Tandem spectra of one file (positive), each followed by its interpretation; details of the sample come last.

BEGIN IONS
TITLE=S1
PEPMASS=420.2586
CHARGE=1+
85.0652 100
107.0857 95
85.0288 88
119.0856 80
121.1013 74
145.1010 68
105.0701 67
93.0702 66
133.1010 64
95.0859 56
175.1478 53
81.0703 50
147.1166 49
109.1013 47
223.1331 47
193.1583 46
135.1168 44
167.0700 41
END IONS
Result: C20H38NO8+; most likely C20H34O8 as [M+NH4]+. No structure assigned. Estimated probability 0.99. CE 27.5.
Peak assignments: m/z 81.0703 C6H9+; m/z 85.0288 C4H5O2+; m/z 85.0652 C5H9O+; m/z 93.0702 C7H9+; m/z 95.0859 C7H11+; m/z 105.0701 C8H9+; m/z 107.0857 C8H11+; m/z 109.1013 C8H13+; m/z 119.0856 C9H11+; m/z 121.1013 C9H13+; m/z 133.1010 C10H13+; m/z 135.1168 C10H15+; m/z 145.1010 C11H13+; m/z 147.1166 C11H15+; m/z 167.0700 C9H11O3+; m/z 175.1478 C13H19+; m/z 193.1583 C13H21O+; m/z 223.1331 C13H19O3+

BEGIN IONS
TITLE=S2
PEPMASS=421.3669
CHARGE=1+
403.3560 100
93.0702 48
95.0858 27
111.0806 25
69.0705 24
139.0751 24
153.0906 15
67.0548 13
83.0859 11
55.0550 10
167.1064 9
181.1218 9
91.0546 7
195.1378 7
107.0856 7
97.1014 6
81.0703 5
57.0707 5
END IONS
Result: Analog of tCFA15 (CC1=C(CCCCCCCCCCCCCCCO)C(C)(C)CCC1=O); mass difference +56.0262, +C3H4O. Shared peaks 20, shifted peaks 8. Formula C27H48O3, [M+H]+. The link is tentative. CE 27.5.
Peak assignments: m/z 55.0550 C4H7+; m/z 57.0707 C4H9+; m/z 67.0548 C5H7+; m/z 69.0705 C5H9+; m/z 81.0703 C6H9+; m/z 83.0859 C6H11+; m/z 91.0546 C7H7+; m/z 93.0702 C7H9+; m/z 95.0858 C7H11+; m/z 97.1014 C7H13+; m/z 107.0856 C8H11+; m/z 111.0806 C7H11O+; m/z 139.0751 C8H11O2+; m/z 153.0906 C9H13O2+; m/z 167.1064 C10H15O2+; m/z 181.1218 C11H17O2+; m/z 195.1378 C12H19O2+; m/z 403.3560 C27H47O2+ (loss of H2O)

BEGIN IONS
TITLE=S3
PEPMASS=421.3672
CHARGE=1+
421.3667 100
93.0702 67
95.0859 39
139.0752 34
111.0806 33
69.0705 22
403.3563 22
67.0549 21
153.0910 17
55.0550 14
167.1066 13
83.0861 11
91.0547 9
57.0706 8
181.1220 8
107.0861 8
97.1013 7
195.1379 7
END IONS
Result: Ion formula C27H49O3+; adduct and structure open. Estimated probability 0.99. CE 27.5.
Peak assignments: m/z 55.0550 C4H7+; m/z 57.0706 C4H9+; m/z 67.0549 C5H7+; m/z 69.0705 C5H9+; m/z 83.0861 C6H11+; m/z 91.0547 C7H7+; m/z 93.0702 C7H9+; m/z 95.0859 C7H11+; m/z 97.1013 C7H13+; m/z 107.0861 C8H11+; m/z 111.0806 C7H11O+; m/z 139.0752 C8H11O2+; m/z 153.0910 C9H13O2+; m/z 167.1066 C10H15O2+; m/z 181.1220 C11H17O2+; m/z 195.1379 C12H19O2+; m/z 403.3563 C27H47O2+ (loss of H2O); m/z 421.3667 precursor

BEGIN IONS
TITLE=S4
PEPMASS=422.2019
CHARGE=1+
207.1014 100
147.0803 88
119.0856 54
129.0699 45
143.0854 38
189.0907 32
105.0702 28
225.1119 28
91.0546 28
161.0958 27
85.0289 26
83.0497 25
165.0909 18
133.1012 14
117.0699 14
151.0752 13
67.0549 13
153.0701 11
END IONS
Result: C18H32NO10+; most likely C18H28O10 as [M+NH4]+. No structure assigned. Estimated probability 0.95. CE 27.5.
Peak assignments: m/z 67.0549 C5H7+; m/z 83.0497 C5H7O+; m/z 85.0289 C4H5O2+; m/z 91.0546 C7H7+; m/z 105.0702 C8H9+; m/z 117.0699 C9H9+; m/z 119.0856 C9H11+; m/z 129.0699 C10H9+; m/z 133.1012 C10H13+; m/z 143.0854 C11H11+; m/z 147.0803 C10H11O+; m/z 151.0752 C9H11O2+; m/z 153.0701 C12H9+; m/z 161.0958 C11H13O+; m/z 165.0909 C10H13O2+; m/z 189.0907 C12H13O2+; m/z 207.1014 C12H15O3+; m/z 225.1119 C12H17O4+

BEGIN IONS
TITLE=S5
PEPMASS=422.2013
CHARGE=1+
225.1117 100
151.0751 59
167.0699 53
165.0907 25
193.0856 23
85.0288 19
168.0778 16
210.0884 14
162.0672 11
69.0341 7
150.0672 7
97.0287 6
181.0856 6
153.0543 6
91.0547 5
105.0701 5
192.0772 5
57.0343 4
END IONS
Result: C18H32NO10+; most likely C18H28O10 as [M+NH4]+. No structure assigned. Likely class: Organooxygen compounds. Estimated probability 1.00. CE 27.5.
Peak assignments: m/z 69.0341 C4H5O+; m/z 85.0288 C4H5O2+; m/z 91.0547 C7H7+; m/z 97.0287 C5H5O2+; m/z 105.0701 C8H9+; m/z 151.0751 C9H11O2+; m/z 153.0543 C8H9O3+; m/z 162.0672 C10H10O2+•; m/z 165.0907 C10H13O2+; m/z 167.0699 C9H11O3+; m/z 168.0778 C9H12O3+•; m/z 181.0856 C10H13O3+; m/z 193.0856 C11H13O3+; m/z 210.0884 C11H14O4+•; m/z 225.1117 C12H17O4+
Chance of each structure for C18H28O10 [M+NH4]+: COc1cc(C(O)C(C)OC2OC(CO)C(O)C(O)C2O)cc(OC)c1OC: 9%; COc1cc(OC)c(C(O)C(C)OC2OC(CO)C(O)C(O)C2O)cc1OC (in silico): 8%; none of these: 83%

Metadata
Species named by the depositors: Cercis glabra
Acquired on: Q Exactive
Study: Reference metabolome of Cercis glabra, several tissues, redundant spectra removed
